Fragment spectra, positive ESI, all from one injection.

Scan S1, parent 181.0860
79.055 (rel. 201) C6H7+ | 93.070 (rel. 225) C7H9+ loss of C3H4O3 | 107.049 (rel. 999) C7H7O+ loss of C3H6O2 | 121.065 (rel. 263) C8H9O+ loss of C2H4O2 | 121.101 (rel. 101) | 123.081 (rel. 487) | 125.060 (rel. 166) C7H9O2+ loss of C3H4O | 139.076 (rel. 147) C8H11O2+ loss of C2H2O | 163.112 (rel. 110) | 181.086 (rel. 288) C10H13O3+ precursor
Result: Composition C10H13O3+; not identified further. Confidence 1.00. Retention time: 480 s.

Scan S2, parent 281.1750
93.070 (rel. 112) C7H9+ | 109.101 (rel. 155) C8H13+ | 121.065 (rel. 130) C8H9O+ | 121.101 (rel. 418) | 123.081 (rel. 999) | 133.101 (rel. 128) | 181.086 (rel. 161) C10H13O3+ | 189.128 (rel. 143) C13H17O+ loss of C3H8O3 | 263.164 (rel. 117) C16H23O3+ loss of H2O | 281.174 (rel. 190) C16H25O4+ precursor
Result: Composition C16H25O4+; not identified further. Confidence 1.00. Retention time: 481 s.

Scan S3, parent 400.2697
81.070 (rel. 947) C6H9+ | 91.054 (rel. 782) C7H7+ | 93.070 (rel. 993) C7H9+ | 105.070 (rel. 739) C8H9+ | 107.086 (rel. 749) C8H11+ | 117.070 (rel. 714) C9H9+ | 121.065 (rel. 696) C8H9O+ | 123.080 (rel. 975) | 133.101 (rel. 999) | 159.117 (rel. 812) C12H15+
Result: Composition C21H38NO6+; not identified further. Confidence 0.98. Retention time: 473 s.

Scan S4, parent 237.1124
109.065 (rel. 308) C7H9O+ | 117.070 (rel. 938) C9H9+ | 135.081 (rel. 342) C9H11O+ | 137.096 (rel. 426) C9H13O+ | 145.065 (rel. 486) C10H9O+ loss of C3H8O3 | 163.076 (rel. 423) C10H11O2+ loss of C3H6O2 | 173.060 (rel. 314) C11H9O2+ loss of C2H8O2 | 177.091 (rel. 999) C11H13O2+ loss of C2H4O2 | 195.102 (rel. 209) C11H15O3+ loss of C2H2O | 205.086 (rel. 307) C12H13O3+ loss of CH4O
Result: Composition C13H17O4+; not identified further. Confidence 1.00. Retention time: 474 s.

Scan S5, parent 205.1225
91.054 (rel. 42) C7H7+ | 117.070 (rel. 159) C9H9+ loss of C4H8O2 | 131.049 (rel. 89) C9H7O+ loss of C4H10O | 131.086 (rel. 999) C10H11+ loss of C3H6O2 | 145.065 (rel. 196) C10H9O+ loss of C3H8O | 145.101 (rel. 654) C11H13+ loss of C2H4O2 | 173.060 (rel. 80) | 205.122 (rel. 153) C13H17O2+ precursor
Result: Composition C13H17O2+; not identified further. Confidence 1.00. Retention time: 479 s.

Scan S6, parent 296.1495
155.086 (rel. 823) C12H11+ | 157.101 (rel. 103) C12H13+ | 183.081 (rel. 999) C13H11O+ | 194.126 (rel. 242) | 201.091 (rel. 175) C13H13O2+ loss of C2H9NO3 | 211.076 (rel. 183) C14H11O2+ loss of CH11NO3 | 215.107 (rel. 540) C14H15O2+ loss of CH7NO3 | 229.086 (rel. 932) C14H13O3+ loss of CH9NO2 | 243.102 (rel. 176) C15H15O3+ loss of 2 H2O + NH3 | 261.113 (rel. 457) C15H17O4+ loss of H2O + NH3
Result: C15H22NO5+; most likely C15H18O5 as [M+NH4]+. No structure assigned. Confidence 1.00. Retention time: 457 s.

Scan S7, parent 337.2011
97.029 (rel. 259) C5H5O2+ | 123.081 (rel. 66) | 129.055 (rel. 49) C6H9O3+ | 151.076 (rel. 326) C9H11O2+ | 175.112 (rel. 49) C12H15O+ | 189.128 (rel. 92) C13H17O+ | 207.138 (rel. 161) C13H19O2+ | 235.133 (rel. 830) C14H19O3+ | 305.175 (rel. 91) C18H25O4+ loss of CH4O | 337.201 (rel. 999) C19H29O5+ precursor
Result: C19H29O5+; most likely C19H28O5 as [M+H]+. No structure assigned. Confidence 0.82. Retention time: 471 s.

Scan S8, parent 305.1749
111.081 (rel. 320) C7H11O+ | 135.044 (rel. 287) C8H7O2+ | 135.081 (rel. 573) C9H11O+ | 149.096 (rel. 940) C10H13O+ | 177.091 (rel. 905) C11H13O2+ | 195.102 (rel. 711) C11H15O3+ | 205.086 (rel. 598) C12H13O3+ | 209.117 (rel. 999) C12H17O3+ loss of C6H8O | 241.063 (rel. 341) | 305.174 (rel. 591) C18H25O4+ precursor
Result: Composition C18H25O4+; not identified further. Confidence 0.97. Retention time: 459 s.

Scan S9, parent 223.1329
93.070 (rel. 187) C7H9+ | 107.086 (rel. 232) C8H11+ | 121.101 (rel. 248) | 131.086 (rel. 999) C10H11+ loss of C3H8O3 | 145.101 (rel. 641) C11H13+ loss of C2H6O3 | 149.096 (rel. 752) C10H13O+ loss of C3H6O2 | 163.112 (rel. 482) C11H15O+ loss of C2H4O2 | 191.107 (rel. 232) C12H15O2+ loss of CH4O | 205.122 (rel. 171) C13H17O2+ loss of H2O | 223.133 (rel. 274) C13H19O3+ precursor
Result: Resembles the [M+H]+ spectrum of Methyl jasmonate (CCC=CCC1C(=O)CCC1CC(=O)OC, m/z 225.1485); the precursor differs by -H2. That gives C13H18O3 ([M+H]+). Most simply two fewer hydrogens (one more ring or double bond), position undetermined. The link is tentative. Retention time: 476 s.

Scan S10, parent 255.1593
93.070 (rel. 635) C7H9+ | 107.086 (rel. 502) C8H11+ | 121.101 (rel. 999) | 123.081 (rel. 398) | 135.081 (rel. 405) C9H11O+ | 135.117 (rel. 630) C10H15+ | 145.101 (rel. 369) C11H13+ | 163.112 (rel. 621) C11H15O+ loss of C3H8O3 | 191.107 (rel. 360) C12H15O2+ loss of C2H8O2 | 223.133 (rel. 377) C13H19O3+ loss of CH4O
Result: Composition C14H23O4+; not identified further. Confidence 0.99. Retention time: 481 s.

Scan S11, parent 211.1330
91.054 (rel. 120) C7H7+ | 93.070 (rel. 132) C7H9+ | 105.070 (rel. 137) C8H9+ | 109.065 (rel. 114) C7H9O+ | 133.101 (rel. 999) | 147.117 (rel. 239) C11H15+ loss of CH2O2 + H2O | 151.112 (rel. 708) C10H15O+ from *C1CCC(=O)C1CC=CCC | 155.070 (rel. 188) C8H11O3+ from *CC1C(=O)CCC1CC(=O)O | 193.122 (rel. 223) C12H17O2+ loss of H2O | 211.133 (rel. 122) C12H19O3+ precursor
Result: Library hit: Jasmonic acid; C12H18O3; [M+H]+; CCC=CCC1C(=O)CCC1CC(=O)O. Retention time: 456 s.

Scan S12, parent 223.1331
83.086 (rel. 296) C6H11+ | 107.086 (rel. 829) C8H11+ | 125.096 (rel. 999) C8H13O+ loss of C5H6O2 | 131.086 (rel. 149) C10H11+ loss of C3H8O3 | 149.096 (rel. 191) C10H13O+ loss of C3H6O2 | 163.076 (rel. 135) C10H11O2+ loss of C3H8O | 163.112 (rel. 177) C11H15O+ loss of C2H4O2 | 181.123 (rel. 599) C11H17O2+ loss of C2H2O | 191.070 (rel. 195) | 223.133 (rel. 612) C13H19O3+ precursor
Result: Composition C13H19O3+; not identified further. Confidence 1.00. Retention time: 471 s.

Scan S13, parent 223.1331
107.086 (rel. 468) C8H11+ | 121.101 (rel. 490) | 131.086 (rel. 767) C10H11+ loss of C3H8O3 | 135.081 (rel. 355) | 145.101 (rel. 624) C11H13+ loss of C2H6O3 | 149.096 (rel. 999) C10H13O+ loss of C3H6O2 | 163.076 (rel. 515) C10H11O2+ loss of C3H8O | 163.112 (rel. 697) C11H15O+ loss of C2H4O2 | 205.123 (rel. 409) C13H17O2+ loss of H2O | 223.133 (rel. 419) C13H19O3+ precursor
Result: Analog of Methyl jasmonate (CCC=CCC1C(=O)CCC1CC(=O)OC); mass difference -2.0157, -H2. That gives C13H18O3 ([M+H]+). The formula is firmer than the structure. Retention time: 463 s.

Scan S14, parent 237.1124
103.054 (rel. 145) C8H7+ | 117.070 (rel. 999) C9H9+ | 131.049 (rel. 89) C9H7O+ | 145.065 (rel. 447) C10H9O+ loss of C3H8O3 | 151.076 (rel. 93) C9H11O2+ loss of C4H6O2 | 163.076 (rel. 179) C10H11O2+ loss of C3H6O2 | 173.060 (rel. 288) C11H9O2+ loss of C2H8O2 | 177.091 (rel. 899) C11H13O2+ loss of C2H4O2 | 205.086 (rel. 226) C12H13O3+ loss of CH4O | 237.112 (rel. 43) C13H17O4+ precursor
Result: Composition C13H17O4+; not identified further. Confidence 1.00. Retention time: 468 s.

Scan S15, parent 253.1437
123.081 (rel. 322) | 133.101 (rel. 224) | 135.081 (rel. 224) C9H11O+ | 147.117 (rel. 231) C11H15+ | 175.112 (rel. 442) C12H15O+ loss of C2H6O3 | 177.091 (rel. 298) C11H13O2+ loss of C3H8O2 | 193.122 (rel. 369) C12H17O2+ loss of C2H4O2 | 217.123 (rel. 662) C14H17O2+ loss of 2 H2O | 235.133 (rel. 999) C14H19O3+ loss of H2O | 253.144 (rel. 235) C14H21O4+ precursor
Result: Composition C14H21O4+; not identified further. Confidence 1.00. Retention time: 465 s.

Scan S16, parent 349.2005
107.086 (rel. 93) C8H11+ | 123.081 (rel. 108) | 135.081 (rel. 151) C9H11O+ | 151.076 (rel. 75) C9H11O2+ | 153.091 (rel. 132) C9H13O2+ | 159.081 (rel. 83) C11H11O+ | 163.076 (rel. 108) C10H11O2+ | 195.101 (rel. 134) C11H15O3+ | 331.191 (rel. 99) C20H27O4+ loss of H2O | 349.199 (rel. 999) C20H29O5+ precursor
Result: Composition C20H29O5+; not identified further. Confidence 1.00. Retention time: 473 s.

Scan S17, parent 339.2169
95.086 (rel. 62) C7H11+ | 121.101 (rel. 223) | 123.081 (rel. 999) | 163.112 (rel. 48) C11H15O+ | 183.102 (rel. 212) C10H15O3+ | 281.175 (rel. 83) C16H25O4+ loss of C3H6O | 339.215 (rel. 59) C19H31O5+ precursor
Result: Composition C19H31O5+; not identified further. Confidence 1.00. Retention time: 479 s.

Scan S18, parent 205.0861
85.029 (rel. 88) C4H5O2+ | 103.054 (rel. 173) C8H7+ | 115.054 (rel. 73) C9H7+ loss of C3H6O3 | 117.070 (rel. 473) C9H9+ loss of C3H4O3 | 131.049 (rel. 343) C9H7O+ loss of C3H6O2 | 131.086 (rel. 187) C10H11+ loss of C2H2O3 | 145.065 (rel. 999) C10H9O+ loss of C2H4O2 | 145.101 (rel. 224) | 173.060 (rel. 475) C11H9O2+ loss of CH4O | 205.085 (rel. 147) C12H13O3+ precursor
Result: Composition C12H13O3+; not identified further. Confidence 1.00. Possibly an in-source product of S14. Retention time: 470 s.

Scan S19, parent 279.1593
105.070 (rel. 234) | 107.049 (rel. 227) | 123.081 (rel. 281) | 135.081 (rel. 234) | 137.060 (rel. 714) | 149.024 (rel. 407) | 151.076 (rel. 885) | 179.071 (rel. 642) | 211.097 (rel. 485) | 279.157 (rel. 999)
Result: Unassigned. Retention time: 472 s.

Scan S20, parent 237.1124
131.086 (rel. 430) C10H11+ | 135.081 (rel. 543) C9H11O+ | 145.065 (rel. 760) C10H9O+ loss of C3H8O3 | 159.081 (rel. 999) C11H11O+ loss of C2H6O3 | 163.076 (rel. 635) C10H11O2+ loss of C3H6O2 | 177.091 (rel. 653) C11H13O2+ loss of C2H4O2 | 187.075 (rel. 705) C12H11O2+ loss of CH6O2 | 205.086 (rel. 358) C12H13O3+ loss of CH4O | 219.138 (rel. 314) | 237.112 (rel. 324) C13H17O4+ precursor
Result: Composition C13H17O4+; not identified further. Confidence 1.00. Retention time: 461 s.

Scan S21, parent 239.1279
119.086 (rel. 285) C9H11+ | 123.044 (rel. 297) C7H7O2+ | 123.080 (rel. 171) | 133.101 (rel. 188) | 147.081 (rel. 176) C10H11O+ loss of C3H8O3 | 161.096 (rel. 274) C11H13O+ loss of C2H6O3 | 165.091 (rel. 999) C10H13O2+ loss of C3H6O2 | 179.107 (rel. 284) C11H15O2+ loss of C2H4O2 | 189.091 (rel. 134) C12H13O2+ loss of CH6O2 | 207.102 (rel. 356) C12H15O3+ loss of CH4O
Result: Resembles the [M+H]+ spectrum of Methyl jasmonate (CCC=CCC1C(=O)CCC1CC(=O)OC, m/z 225.1485); the precursor differs by +O -H2. Formula C13H18O4, [M+H]+. Suggests CH2 oxidized to a carbonyl. The scaffold is a hypothesis. Retention time: 462 s.

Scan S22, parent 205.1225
85.029 (rel. 965) C4H5O2+ | 103.054 (rel. 167) C8H7+ | 117.070 (rel. 493) C9H9+ loss of C4H8O2 | 131.049 (rel. 275) C9H7O+ loss of C4H10O | 145.065 (rel. 845) C10H9O+ loss of C3H8O | 145.101 (rel. 705) C11H13+ loss of C2H4O2 | 149.060 (rel. 999) C9H9O2+ loss of C4H8 | 173.060 (rel. 339) | 187.112 (rel. 227) C13H15O+ loss of H2O | 205.122 (rel. 592) C13H17O2+ precursor
Result: Composition C13H17O2+; not identified further. Confidence 1.00. Retention time: 472 s.

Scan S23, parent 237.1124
97.065 (rel. 89) C6H9O+ | 103.054 (rel. 134) C8H7+ | 117.070 (rel. 859) C9H9+ | 135.081 (rel. 78) C9H11O+ | 145.065 (rel. 332) C10H9O+ loss of C3H8O3 | 163.076 (rel. 176) C10H11O2+ loss of C3H6O2 | 173.060 (rel. 191) C11H9O2+ loss of C2H8O2 | 177.091 (rel. 999) C11H13O2+ loss of C2H4O2 | 177.126 (rel. 80) | 205.086 (rel. 248) C12H13O3+ loss of CH4O
Result: Composition C13H17O4+; not identified further. Confidence 1.00. Retention time: 480 s.

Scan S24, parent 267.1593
97.065 (rel. 133) C6H9O+ | 109.065 (rel. 118) C7H9O+ | 123.081 (rel. 376) | 169.086 (rel. 999) C9H13O3+ loss of C6H10O | 175.076 (rel. 124) | 189.128 (rel. 127) C13H17O+ loss of C2H6O3 | 207.138 (rel. 275) C13H19O2+ loss of C2H4O2 | 217.123 (rel. 109) C14H17O2+ loss of CH6O2 | 235.133 (rel. 246) C14H19O3+ loss of CH4O | 267.159 (rel. 264) C15H23O4+ precursor
Result: Composition C15H23O4+; not identified further. Confidence 1.00. Retention time: 462 s.

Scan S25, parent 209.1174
93.070 (rel. 117) C7H9+ | 107.086 (rel. 177) C8H11+ | 131.086 (rel. 354) C10H11+ loss of C2H6O3 | 135.081 (rel. 161) C9H11O+ loss of C3H6O2 | 145.101 (rel. 179) C11H13+ loss of CH2O2 + H2O | 149.096 (rel. 999) C10H13O+ loss of C2H4O2 | 163.112 (rel. 165) C11H15O+ loss of CH2O2 | 177.091 (rel. 138) C11H13O2+ loss of CH4O | 191.107 (rel. 550) C12H15O2+ loss of H2O | 209.117 (rel. 174) C12H17O3+ precursor
Result: Composition C12H17O3+; not identified further. Confidence 1.00. Retention time: 462 s.

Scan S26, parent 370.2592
87.044 (rel. 532) C4H7O2+ | 91.054 (rel. 463) C7H7+ | 93.070 (rel. 435) C7H9+ | 99.044 (rel. 999) C5H7O2+ | 117.070 (rel. 449) C9H9+ | 119.086 (rel. 423) C9H11+ | 131.086 (rel. 551) C10H11+ | 133.101 (rel. 401) | 145.101 (rel. 407) C11H13+ | 187.148 (rel. 506) C14H19+
Result: Composition C20H36NO5+; not identified further. Confidence 1.00. Retention time: 481 s.

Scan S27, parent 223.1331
93.070 (rel. 86) C7H9+ | 107.086 (rel. 113) C8H11+ | 121.101 (rel. 125) | 131.086 (rel. 999) C10H11+ loss of C3H8O3 | 145.101 (rel. 571) C11H13+ loss of C2H6O3 | 149.096 (rel. 439) C10H13O+ loss of C3H6O2 | 163.112 (rel. 213) C11H15O+ loss of C2H4O2 | 191.107 (rel. 146) C12H15O2+ loss of CH4O | 205.123 (rel. 116) C13H17O2+ loss of H2O | 223.133 (rel. 184) C13H19O3+ precursor
Result: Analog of Methyl jasmonate (CCC=CCC1C(=O)CCC1CC(=O)OC); mass difference -2.0157, -H2. That gives C13H18O3 ([M+H]+). Reads as two fewer hydrogens (one more ring or double bond). Treat the relationship as a lead only. Retention time: 482 s.

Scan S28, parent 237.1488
109.065 (rel. 276) C7H9O+ | 117.070 (rel. 899) C9H9+ | 135.081 (rel. 408) C9H11O+ | 137.096 (rel. 355) C9H13O+ | 145.065 (rel. 559) | 163.076 (rel. 446) C10H11O2+ loss of C4H10O | 173.060 (rel. 319) | 177.091 (rel. 999) C11H13O2+ loss of C3H8O | 195.102 (rel. 288) C11H15O3+ loss of C3H6 | 205.086 (rel. 366)
Result: Composition C14H21O3+; not identified further. Confidence 1.00. Retention time: 475 s.

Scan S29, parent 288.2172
109.101 (rel. 795) C8H13+ | 115.076 (rel. 271) C6H11O2+ | 119.086 (rel. 259) C9H11+ | 149.133 (rel. 999) C11H17+ | 189.164 (rel. 490) C14H21+ loss of CH9NO4 | 217.159 (rel. 527) C15H21O+ loss of H9NO3 | 225.185 (rel. 264) C14H25O2+ loss of CH5NO2 | 235.170 (rel. 556) C15H23O2+ loss of 2 H2O + NH3 | 253.180 (rel. 735) C15H25O3+ loss of H2O + NH3 | 271.191 (rel. 302) C15H27O4+ loss of NH3
Result: Composition C15H30NO4+; not identified further. Confidence 1.00. Retention time: 464 s.

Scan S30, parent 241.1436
93.070 (rel. 609) C7H9+ | 121.101 (rel. 999) | 135.117 (rel. 678) | 145.101 (rel. 330) | 149.096 (rel. 351) C10H13O+ loss of C3H8O3 | 163.112 (rel. 772) C11H15O+ loss of C2H6O3 | 181.123 (rel. 419) C11H17O2+ loss of C2H4O2 | 191.107 (rel. 846) C12H15O2+ loss of CH6O2 | 209.117 (rel. 981) C12H17O3+ loss of CH4O | 241.144 (rel. 964) C13H21O4+ precursor
Result: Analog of Methyl jasmonate (CCC=CCC1C(=O)CCC1CC(=O)OC); mass difference +15.9949, +O. That gives C13H20O4 ([M+H]+). The link is tentative. Retention time: 480 s.

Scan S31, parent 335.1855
123.081 (rel. 61) | 151.076 (rel. 138) C9H11O2+ | 177.092 (rel. 60) C11H13O2+ | 207.138 (rel. 89) C13H19O2+ | 215.143 (rel. 53) C15H19O+ | 219.102 (rel. 69) C13H15O3+ | 247.097 (rel. 137) C14H15O4+ loss of C5H12O | 285.149 (rel. 66) C18H21O3+ loss of CH6O2 | 303.160 (rel. 999) C18H23O4+ loss of CH4O | 335.185 (rel. 620) C19H27O5+ precursor
Result: Composition C19H27O5+; not identified further. Confidence 0.99. Retention time: 454 s.

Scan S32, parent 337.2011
97.029 (rel. 240) C5H5O2+ | 123.081 (rel. 66) | 151.076 (rel. 320) C9H11O2+ | 175.112 (rel. 52) C12H15O+ | 189.128 (rel. 104) C13H17O+ | 207.138 (rel. 147) C13H19O2+ | 235.133 (rel. 851) C14H19O3+ | 305.175 (rel. 86) C18H25O4+ loss of CH4O | 319.190 (rel. 41) C19H27O4+ loss of H2O | 337.201 (rel. 999) C19H29O5+ precursor
Result: C19H29O5+; most likely C19H28O5 as [M+H]+. No structure assigned. Confidence 0.82. Retention time: 459 s.

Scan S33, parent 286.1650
103.054 (rel. 66) C8H7+ | 117.070 (rel. 460) C9H9+ | 131.049 (rel. 74) C9H7O+ | 145.065 (rel. 638) C10H9O+ | 163.076 (rel. 88) | 173.060 (rel. 971) C11H9O2+ | 177.091 (rel. 999) C11H13O2+ | 205.086 (rel. 827) C12H13O3+ loss of C2H11NO2 | 223.097 (rel. 44) C12H15O4+ loss of C2H9NO | 237.112 (rel. 202) C13H17O4+ loss of CH7NO
Result: C14H24NO5+; most likely C14H20O5 as [M+NH4]+. No structure assigned. Confidence 0.99. Retention time: 477 s.

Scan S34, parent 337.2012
97.029 (rel. 206) C5H5O2+ | 123.081 (rel. 183) | 151.076 (rel. 301) C9H11O2+ | 179.070 (rel. 54) C10H11O3+ | 189.127 (rel. 92) C13H17O+ | 207.138 (rel. 150) C13H19O2+ | 235.133 (rel. 718) C14H19O3+ | 305.173 (rel. 82) | 319.191 (rel. 63) C19H27O4+ loss of H2O | 337.201 (rel. 999) C19H29O5+ precursor
Result: Composition C19H29O5+; not identified further. Confidence 1.00. Retention time: 454 s.

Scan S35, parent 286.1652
103.054 (rel. 52) C8H7+ | 117.070 (rel. 363) C9H9+ | 131.049 (rel. 41) C9H7O+ | 141.091 (rel. 57) C8H13O2+ | 145.065 (rel. 229) C10H9O+ | 163.076 (rel. 78) | 173.060 (rel. 327) C11H9O2+ | 177.091 (rel. 999) C11H13O2+ | 205.086 (rel. 482) C12H13O3+ loss of C2H11NO2 | 237.113 (rel. 165) C13H17O4+ loss of CH7NO
Result: C14H24NO5+; most likely C14H20O5 as [M+NH4]+. No structure assigned. Confidence 0.99. Retention time: 469 s.

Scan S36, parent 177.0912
103.055 (rel. 98) C8H7+ loss of C3H6O2 | 107.086 (rel. 109) C8H11+ loss of C3H2O2 | 117.070 (rel. 999) C9H9+ loss of C2H4O2 | 121.101 (rel. 95) | 131.086 (rel. 189) C10H11+ loss of CH2O2 | 149.023 (rel. 156) | 149.096 (rel. 128) C10H13O+ loss of CO | 159.081 (rel. 145) C11H11O+ loss of H2O | 159.117 (rel. 128) | 177.091 (rel. 561) C11H13O2+ precursor
Result: Composition C11H13O2+; not identified further. Confidence 1.00. Possibly an in-source product of S35. Retention time: 470 s.

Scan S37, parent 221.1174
105.070 (rel. 242) C8H9+ | 119.086 (rel. 431) C9H11+ | 129.070 (rel. 138) C10H9+ loss of C3H8O3 | 133.101 (rel. 309) | 143.086 (rel. 337) C11H11+ loss of C2H6O3 | 147.081 (rel. 999) C10H11O+ loss of C3H6O2 | 161.096 (rel. 743) C11H13O+ loss of C2H4O2 | 179.107 (rel. 263) C11H15O2+ loss of C2H2O | 189.091 (rel. 257) C12H13O2+ loss of CH4O | 221.117 (rel. 496) C13H17O3+ precursor
Result: Composition C13H17O3+; not identified further. Confidence 1.00. Retention time: 471 s.

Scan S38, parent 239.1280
105.070 (rel. 379) C8H9+ | 119.086 (rel. 697) C9H11+ | 133.101 (rel. 749) | 147.081 (rel. 384) C10H11O+ loss of C3H8O3 | 161.096 (rel. 599) C11H13O+ loss of C2H6O3 | 165.091 (rel. 999) C10H13O2+ loss of C3H6O2 | 179.107 (rel. 398) C11H15O2+ loss of C2H4O2 | 207.102 (rel. 538) C12H15O3+ loss of CH4O | 221.118 (rel. 853) C13H17O3+ loss of H2O | 239.127 (rel. 369) C13H19O4+ precursor
Result: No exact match. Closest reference: Methyl jasmonate, CCC=CCC1C(=O)CCC1CC(=O)OC ([M+H]+ 225.1485), shifted by +13.9793 (+O -H2). Formula C13H18O4, [M+H]+. Treat the relationship as a lead only. Retention time: 456 s.

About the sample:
Organism or sample type: Pseudo-nitzschia cuspidata
Mass spectrometer: Q Exactive
Method: Q Exactive
Treatment: jasmonic acid
Data set: 220420 PcuspJA EnvMetabOrbi
